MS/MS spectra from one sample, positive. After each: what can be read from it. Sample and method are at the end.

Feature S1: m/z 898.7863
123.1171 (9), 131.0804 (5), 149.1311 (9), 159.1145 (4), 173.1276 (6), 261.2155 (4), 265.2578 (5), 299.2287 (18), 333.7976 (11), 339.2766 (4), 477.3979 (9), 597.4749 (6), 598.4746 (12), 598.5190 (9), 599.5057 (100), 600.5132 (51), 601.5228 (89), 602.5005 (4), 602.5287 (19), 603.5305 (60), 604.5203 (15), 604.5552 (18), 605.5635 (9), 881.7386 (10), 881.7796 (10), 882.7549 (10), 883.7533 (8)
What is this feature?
Lipid: TG 54:5 (C57H100O6, [M+NH4]+). Eluted at 8.3 min. Energy setting: 20.
Peaks: 882.7549 C56H100NO6+ (loss of CH4); 605.5635 C43H73O+; 604.5552 C35H74NO6+; 603.5305 C39H71O4+; 601.5228 C39H69O4+; 599.5057 C39H67O4+; 598.5190 C39H68NO3+; 149.1311 C11H17+; 123.1171 C9H15+

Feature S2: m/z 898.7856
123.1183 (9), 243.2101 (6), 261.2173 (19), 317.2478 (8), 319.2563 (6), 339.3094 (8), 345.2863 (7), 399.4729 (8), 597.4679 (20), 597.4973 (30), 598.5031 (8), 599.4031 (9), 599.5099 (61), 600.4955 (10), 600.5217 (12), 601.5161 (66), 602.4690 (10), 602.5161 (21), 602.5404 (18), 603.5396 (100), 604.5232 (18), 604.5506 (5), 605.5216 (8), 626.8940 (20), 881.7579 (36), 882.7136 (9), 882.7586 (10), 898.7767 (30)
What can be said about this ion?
The ion is C57H104NO6+. Eluted at 8.3 min. Energy setting: 20.
Peaks: 898.7767 C57H104NO6+ precursor; 881.7579 C57H101O6+ (loss of NH3); 604.5506 C35H74NO6+; 603.5396 C39H71O4+; 602.5404 C35H72NO6+; 602.5161 C38H68NO4+; 601.5161 C39H69O4+; 600.5217 C35H70NO6+; 600.4955 C38H66NO4+; 317.2478 C21H33O2+; 243.2101 C18H27+

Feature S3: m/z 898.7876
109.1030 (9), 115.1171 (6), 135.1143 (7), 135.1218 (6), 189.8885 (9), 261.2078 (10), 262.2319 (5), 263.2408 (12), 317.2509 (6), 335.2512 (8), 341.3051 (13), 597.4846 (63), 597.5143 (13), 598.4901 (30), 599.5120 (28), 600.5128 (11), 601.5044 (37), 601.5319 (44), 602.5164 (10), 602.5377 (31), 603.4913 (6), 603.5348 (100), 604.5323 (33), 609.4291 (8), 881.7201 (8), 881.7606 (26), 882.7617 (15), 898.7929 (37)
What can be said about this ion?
The ion is C57H104NO6+. Eluted at 8.3 min. Energy setting: 20.
Peaks: 898.7929 C57H104NO6+ precursor; 882.7617 C56H100NO6+ (loss of CH4); 881.7606 C57H101O6+ (loss of NH3); 604.5323 C38H70NO4+; 603.5348 C39H71O4+; 602.5377 C35H72NO6+; 602.5164 C38H68NO4+; 597.5143 C36H69O6+; 597.4846 C39H65O4+; 341.3051 C21H41O3+; 261.2078 C14H29O4+

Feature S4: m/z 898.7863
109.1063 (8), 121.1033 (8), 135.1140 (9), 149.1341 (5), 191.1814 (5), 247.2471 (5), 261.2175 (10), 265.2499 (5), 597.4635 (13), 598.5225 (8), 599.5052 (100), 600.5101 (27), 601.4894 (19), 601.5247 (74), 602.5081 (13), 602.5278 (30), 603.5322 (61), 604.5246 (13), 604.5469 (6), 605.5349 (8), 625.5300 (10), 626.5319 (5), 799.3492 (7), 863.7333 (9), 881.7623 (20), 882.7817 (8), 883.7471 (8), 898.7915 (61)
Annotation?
The ion is C57H104NO6+. Likely class: Glycerolipids. Eluted at 8.3 min. Energy setting: 20.
Peaks: 898.7915 C57H104NO6+ precursor; 881.7623 C57H101O6+ (loss of NH3); 604.5469 C35H74NO6+; 604.5246 C38H70NO4+; 603.5322 C39H71O4+; 599.5052 C39H67O4+; 598.5225 C39H68NO3+

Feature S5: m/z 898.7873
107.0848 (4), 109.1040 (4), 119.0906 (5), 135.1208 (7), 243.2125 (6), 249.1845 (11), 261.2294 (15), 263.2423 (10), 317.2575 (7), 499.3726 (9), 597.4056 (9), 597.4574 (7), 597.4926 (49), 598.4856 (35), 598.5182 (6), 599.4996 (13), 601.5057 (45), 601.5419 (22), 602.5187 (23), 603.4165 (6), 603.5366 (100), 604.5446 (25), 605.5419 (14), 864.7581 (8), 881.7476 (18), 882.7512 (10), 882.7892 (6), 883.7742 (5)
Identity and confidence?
The ion is C57H104NO6+. Likely class: Glycerolipids. Eluted at 8.4 min. Energy setting: 20.
Peaks: 882.7512 C56H100NO6+ (loss of CH4); 603.5366 C39H71O4+; 602.5187 C38H68NO4+; 601.5419 C36H73O6+; 599.4996 C39H67O4+; 598.5182 C39H68NO3+; 598.4856 C38H64NO4+; 597.4926 C39H65O4+; 249.1845 C16H25O2+; 243.2125 C18H27+; 107.0848 C8H11+

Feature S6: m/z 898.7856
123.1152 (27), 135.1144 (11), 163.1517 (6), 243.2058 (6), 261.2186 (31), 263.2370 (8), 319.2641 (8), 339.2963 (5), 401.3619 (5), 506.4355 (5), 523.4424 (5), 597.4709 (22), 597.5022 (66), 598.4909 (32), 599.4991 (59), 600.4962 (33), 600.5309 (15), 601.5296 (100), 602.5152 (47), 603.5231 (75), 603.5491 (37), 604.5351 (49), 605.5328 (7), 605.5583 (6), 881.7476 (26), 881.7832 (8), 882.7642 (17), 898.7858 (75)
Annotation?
The ion is C57H104NO6+. Likely class: Glycerolipids. Eluted at 8.3 min. Energy setting: 20.
Peaks: 898.7858 C57H104NO6+ precursor; 604.5351 C38H70NO4+; 602.5152 C38H68NO4+; 600.5309 C39H70NO3+; 600.4962 C38H66NO4+; 599.4991 C39H67O4+; 401.3619 C24H49O4+; 319.2641 C21H35O2+; 263.2370 C18H31O+

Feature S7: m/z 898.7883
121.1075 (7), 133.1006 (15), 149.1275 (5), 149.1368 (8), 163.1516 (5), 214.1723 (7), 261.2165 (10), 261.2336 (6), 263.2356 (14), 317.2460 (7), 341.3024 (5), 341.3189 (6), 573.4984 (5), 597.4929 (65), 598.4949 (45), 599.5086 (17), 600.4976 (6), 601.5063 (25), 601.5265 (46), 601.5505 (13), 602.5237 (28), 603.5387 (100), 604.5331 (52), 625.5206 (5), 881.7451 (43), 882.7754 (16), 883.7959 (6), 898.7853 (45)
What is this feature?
The ion is C57H104NO6+. Likely class: Glycerolipids. Eluted at 8.3 min. Energy setting: 20.
Peaks: 898.7853 C57H104NO6+ precursor; 625.5206 C41H69O4+; 604.5331 C38H70NO4+; 603.5387 C39H71O4+; 601.5505 C40H73O3+; 600.4976 C38H66NO4+; 599.5086 C39H67O4+; 597.4929 C39H65O4+; 341.3189 C25H41+; 341.3024 C21H41O3+; 317.2460 C21H33O2+; 263.2356 C18H31O+; 133.1006 C10H13+

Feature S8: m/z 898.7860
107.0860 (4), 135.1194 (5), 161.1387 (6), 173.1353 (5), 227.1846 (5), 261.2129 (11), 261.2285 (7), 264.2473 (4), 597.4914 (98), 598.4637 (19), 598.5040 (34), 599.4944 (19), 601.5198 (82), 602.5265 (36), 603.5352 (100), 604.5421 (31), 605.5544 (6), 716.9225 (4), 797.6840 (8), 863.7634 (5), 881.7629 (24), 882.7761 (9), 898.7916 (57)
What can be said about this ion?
The ion is C57H104NO6+. Likely class: Glycerolipids. Eluted at 8.4 min. Energy setting: 20.
Peaks: 898.7916 C57H104NO6+ precursor; 881.7629 C57H101O6+ (loss of NH3); 605.5544 C39H73O4+; 603.5352 C39H71O4+; 601.5198 C39H69O4+; 598.5040 C35H68NO6+; 597.4914 C39H65O4+; 107.0860 C8H11+

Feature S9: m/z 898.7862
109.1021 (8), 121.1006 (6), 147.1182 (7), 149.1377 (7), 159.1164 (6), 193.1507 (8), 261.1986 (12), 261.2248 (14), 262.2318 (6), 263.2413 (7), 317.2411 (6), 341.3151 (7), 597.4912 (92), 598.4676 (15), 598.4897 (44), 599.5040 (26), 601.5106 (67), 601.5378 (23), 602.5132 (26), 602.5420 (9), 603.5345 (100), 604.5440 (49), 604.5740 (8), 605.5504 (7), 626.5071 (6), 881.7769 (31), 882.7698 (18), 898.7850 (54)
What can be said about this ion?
The ion is C57H104NO6+. Likely class: Glycerolipids. Eluted at 8.4 min. Energy setting: 20.
Peaks: 898.7850 C57H104NO6+ precursor; 605.5504 C39H73O4+; 603.5345 C39H71O4+; 601.5378 C36H73O6+; 599.5040 C39H67O4+; 597.4912 C39H65O4+; 159.1164 C12H15+; 147.1182 C11H15+; 121.1006 C9H13+; 109.1021 C8H13+

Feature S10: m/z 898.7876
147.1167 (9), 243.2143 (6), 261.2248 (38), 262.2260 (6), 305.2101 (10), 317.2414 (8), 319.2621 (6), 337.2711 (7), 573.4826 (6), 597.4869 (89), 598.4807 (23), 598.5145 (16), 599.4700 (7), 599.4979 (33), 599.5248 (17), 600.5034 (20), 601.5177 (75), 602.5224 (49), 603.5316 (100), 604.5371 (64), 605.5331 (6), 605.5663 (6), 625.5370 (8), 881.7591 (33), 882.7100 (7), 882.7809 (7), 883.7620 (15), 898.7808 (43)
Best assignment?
The ion is C57H104NO6+. Likely class: Glycerolipids. Eluted at 8.3 min. Energy setting: 20.
Peaks: 898.7808 C57H104NO6+ precursor; 881.7591 C57H101O6+ (loss of NH3); 625.5370 C38H73O6+; 605.5663 C43H73O+; 603.5316 C39H71O4+; 601.5177 C39H69O4+; 600.5034 C38H66NO4+; 599.5248 C36H71O6+; 599.4700 C38H63O5+; 598.5145 C39H68NO3+; 598.4807 C38H64NO4+; 597.4869 C39H65O4+; 337.2711 C21H37O3+; 319.2621 C21H35O2+; 305.2101 C19H29O3+; 147.1167 C11H15+

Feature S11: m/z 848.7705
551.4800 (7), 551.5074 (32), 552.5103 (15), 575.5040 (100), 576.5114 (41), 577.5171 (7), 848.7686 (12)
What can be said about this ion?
triacylglycerol; TG 50:2; C53H98O6; [M+NH4]+. Eluted at 8.4 min. Energy setting: 20.
Peaks: 848.7686 C53H102NO6+ precursor; 575.5040 C37H67O4+; 551.5074 C35H67O4+

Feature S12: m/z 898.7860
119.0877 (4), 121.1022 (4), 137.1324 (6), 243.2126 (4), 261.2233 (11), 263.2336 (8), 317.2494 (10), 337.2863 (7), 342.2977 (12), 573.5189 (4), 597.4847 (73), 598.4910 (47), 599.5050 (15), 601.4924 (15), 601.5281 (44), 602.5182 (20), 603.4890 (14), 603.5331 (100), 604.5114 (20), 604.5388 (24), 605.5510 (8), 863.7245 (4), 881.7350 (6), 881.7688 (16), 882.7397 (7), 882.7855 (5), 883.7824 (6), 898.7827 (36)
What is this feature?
The ion is C57H104NO6+. Likely class: Glycerolipids. Eluted at 8.4 min. Energy setting: 20.
Peaks: 898.7827 C57H104NO6+ precursor; 605.5510 C39H73O4+; 603.5331 C39H71O4+; 602.5182 C38H68NO4+; 599.5050 C39H67O4+; 597.4847 C39H65O4+; 342.2977 C20H40NO3+; 337.2863 C25H37+; 317.2494 C21H33O2+; 261.2233 C18H29O+; 243.2126 C18H27+; 137.1324 C10H17+; 121.1022 C9H13+

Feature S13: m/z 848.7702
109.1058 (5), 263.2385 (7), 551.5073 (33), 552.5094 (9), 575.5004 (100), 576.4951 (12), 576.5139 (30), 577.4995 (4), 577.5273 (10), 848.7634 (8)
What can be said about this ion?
Level 3: TG 50:2 | C53H98O6 | [M+NH4]+. Eluted at 8.4 min. Energy setting: 20.
Peaks: 848.7634 C53H102NO6+ precursor; 576.4951 C36H66NO4+; 575.5004 C37H67O4+; 551.5073 C35H67O4+; 263.2385 C18H31O+

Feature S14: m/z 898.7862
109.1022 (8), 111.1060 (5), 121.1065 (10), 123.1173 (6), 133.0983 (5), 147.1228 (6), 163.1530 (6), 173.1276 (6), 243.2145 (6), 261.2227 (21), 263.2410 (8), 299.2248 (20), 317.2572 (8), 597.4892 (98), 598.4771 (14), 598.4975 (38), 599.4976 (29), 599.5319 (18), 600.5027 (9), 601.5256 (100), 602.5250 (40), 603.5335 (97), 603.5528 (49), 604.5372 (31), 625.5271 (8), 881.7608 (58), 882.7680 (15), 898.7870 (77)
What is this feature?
The ion is C57H104NO6+. Likely class: Glycerolipids. Eluted at 8.4 min. Energy setting: 20.
Peaks: 898.7870 C57H104NO6+ precursor; 881.7608 C57H101O6+ (loss of NH3); 603.5528 C36H75O6+; 603.5335 C39H71O4+; 597.4892 C39H65O4+; 261.2227 C18H29O+; 123.1173 C9H15+; 109.1022 C8H13+

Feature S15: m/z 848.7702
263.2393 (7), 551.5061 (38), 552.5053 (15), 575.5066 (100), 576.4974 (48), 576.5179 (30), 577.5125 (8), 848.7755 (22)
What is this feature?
The ion is C53H102NO6+. Likely class: Glycerolipids. Eluted at 8.4 min. Energy setting: 20.
Peaks: 848.7755 C53H102NO6+ precursor; 576.5179 C33H70NO6+; 576.4974 C36H66NO4+; 575.5066 C37H67O4+; 551.5061 C35H67O4+

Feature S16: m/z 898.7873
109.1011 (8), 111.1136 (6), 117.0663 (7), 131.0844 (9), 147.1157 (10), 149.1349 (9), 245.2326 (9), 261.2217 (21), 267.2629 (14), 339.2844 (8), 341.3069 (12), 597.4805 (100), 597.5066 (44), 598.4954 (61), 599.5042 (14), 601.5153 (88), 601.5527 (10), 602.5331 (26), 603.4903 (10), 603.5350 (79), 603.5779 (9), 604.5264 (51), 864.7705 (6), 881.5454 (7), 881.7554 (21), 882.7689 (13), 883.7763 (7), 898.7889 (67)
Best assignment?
The ion is C57H104NO6+. Likely class: Glycerolipids. Eluted at 8.4 min. Energy setting: 20.
Peaks: 898.7889 C57H104NO6+ precursor; 881.7554 C57H101O6+ (loss of NH3); 604.5264 C38H70NO4+; 603.5350 C39H71O4+; 602.5331 C35H72NO6+; 601.5527 C40H73O3+; 601.5153 C39H69O4+; 599.5042 C39H67O4+; 597.5066 C36H69O6+; 341.3069 C21H41O3+; 261.2217 C18H29O+; 147.1157 C11H15+; 131.0844 C10H11+; 109.1011 C8H13+

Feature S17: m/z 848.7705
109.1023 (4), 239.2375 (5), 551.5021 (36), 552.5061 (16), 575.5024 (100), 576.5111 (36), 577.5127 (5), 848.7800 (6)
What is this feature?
Level 3: TG 50:2 | C53H98O6 | [M+NH4]+. Eluted at 8.4 min. Energy setting: 20.
Peaks: 848.7800 C53H102NO6+ precursor; 575.5024 C37H67O4+; 551.5021 C35H67O4+; 239.2375 C16H31O+; 109.1023 C8H13+

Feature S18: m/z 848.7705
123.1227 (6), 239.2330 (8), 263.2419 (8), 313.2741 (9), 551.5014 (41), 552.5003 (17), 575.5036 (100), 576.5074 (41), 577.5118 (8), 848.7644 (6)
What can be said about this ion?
triacylglycerol; TG 50:2; C53H98O6; [M+NH4]+. Eluted at 8.4 min. Energy setting: 20.
Peaks: 848.7644 C53H102NO6+ precursor; 575.5036 C37H67O4+; 552.5003 C34H66NO4+; 551.5014 C35H67O4+; 313.2741 C19H37O3+

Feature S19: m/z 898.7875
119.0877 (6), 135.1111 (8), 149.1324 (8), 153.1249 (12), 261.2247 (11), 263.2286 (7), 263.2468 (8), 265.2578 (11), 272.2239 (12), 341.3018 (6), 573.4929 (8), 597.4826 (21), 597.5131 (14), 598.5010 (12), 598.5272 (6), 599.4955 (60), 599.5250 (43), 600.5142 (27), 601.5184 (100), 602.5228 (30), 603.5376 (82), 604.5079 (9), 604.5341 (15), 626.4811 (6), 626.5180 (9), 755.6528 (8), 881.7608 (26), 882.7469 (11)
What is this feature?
The ion is C57H104NO6+. Likely class: Glycerolipids. Eluted at 8.3 min. Energy setting: 20.
Peaks: 882.7469 C56H100NO6+ (loss of CH4); 881.7608 C57H101O6+ (loss of NH3); 755.6528 C49H87O5+; 626.5180 C40H68NO4+; 604.5341 C38H70NO4+; 603.5376 C39H71O4+; 601.5184 C39H69O4+; 599.5250 C36H71O6+; 598.5010 C35H68NO6+; 597.5131 C36H69O6+; 597.4826 C39H65O4+; 573.4929 C37H65O4+; 272.2239 C15H30NO3+; 149.1324 C11H17+

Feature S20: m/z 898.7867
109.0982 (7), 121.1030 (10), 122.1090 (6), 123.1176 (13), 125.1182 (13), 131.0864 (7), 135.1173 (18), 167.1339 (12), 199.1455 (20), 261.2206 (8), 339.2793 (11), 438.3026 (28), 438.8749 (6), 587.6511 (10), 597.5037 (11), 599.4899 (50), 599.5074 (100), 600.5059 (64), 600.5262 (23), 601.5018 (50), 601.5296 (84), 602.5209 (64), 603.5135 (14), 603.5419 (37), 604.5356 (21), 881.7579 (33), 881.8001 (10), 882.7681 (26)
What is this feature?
The ion is C57H104NO6+. Likely class: Glycerolipids. Eluted at 8.3 min. Energy setting: 20.
Peaks: 881.7579 C57H101O6+ (loss of NH3); 599.5074 C39H67O4+; 597.5037 C36H69O6+; 587.6511 C42H83+; 438.3026 C28H40NO3+; 261.2206 C18H29O+; 135.1173 C10H15+; 131.0864 C10H11+; 123.1176 C9H15+

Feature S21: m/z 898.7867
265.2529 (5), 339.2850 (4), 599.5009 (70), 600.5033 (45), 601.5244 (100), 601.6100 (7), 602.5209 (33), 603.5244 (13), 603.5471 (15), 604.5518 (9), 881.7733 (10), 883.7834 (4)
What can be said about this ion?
The ion is C57H104NO6+. Likely class: Glycerolipids. Eluted at 8.3 min. Energy setting: 20.
Peaks: 604.5518 C35H74NO6+; 601.5244 C39H69O4+; 600.5033 C38H66NO4+; 599.5009 C39H67O4+; 265.2529 C18H33O+

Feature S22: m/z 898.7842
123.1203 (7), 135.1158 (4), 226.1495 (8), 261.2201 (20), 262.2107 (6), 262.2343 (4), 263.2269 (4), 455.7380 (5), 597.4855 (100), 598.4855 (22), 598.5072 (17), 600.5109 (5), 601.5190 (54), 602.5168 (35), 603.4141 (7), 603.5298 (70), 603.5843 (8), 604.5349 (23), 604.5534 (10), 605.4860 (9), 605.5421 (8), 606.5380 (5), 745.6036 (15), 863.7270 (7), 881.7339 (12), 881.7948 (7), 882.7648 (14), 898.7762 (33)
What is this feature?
The ion is C57H104NO6+. Likely class: Glycerolipids. Eluted at 8.4 min. Energy setting: 20.
Peaks: 898.7762 C57H104NO6+ precursor; 604.5534 C35H74NO6+; 603.5843 C44H75+; 603.5298 C39H71O4+; 602.5168 C38H68NO4+; 601.5190 C39H69O4+; 598.5072 C35H68NO6+; 598.4855 C38H64NO4+; 597.4855 C39H65O4+; 261.2201 C18H29O+; 135.1158 C10H15+

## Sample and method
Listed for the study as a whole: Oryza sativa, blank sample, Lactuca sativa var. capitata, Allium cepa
Acquired on: Waters Xevo G2 Q-Tof
This injection: tissue: leaf, stem; cultivar: Big smile; growth med: soil (promix and vermiculite); organism: Helianthus annuus
Title: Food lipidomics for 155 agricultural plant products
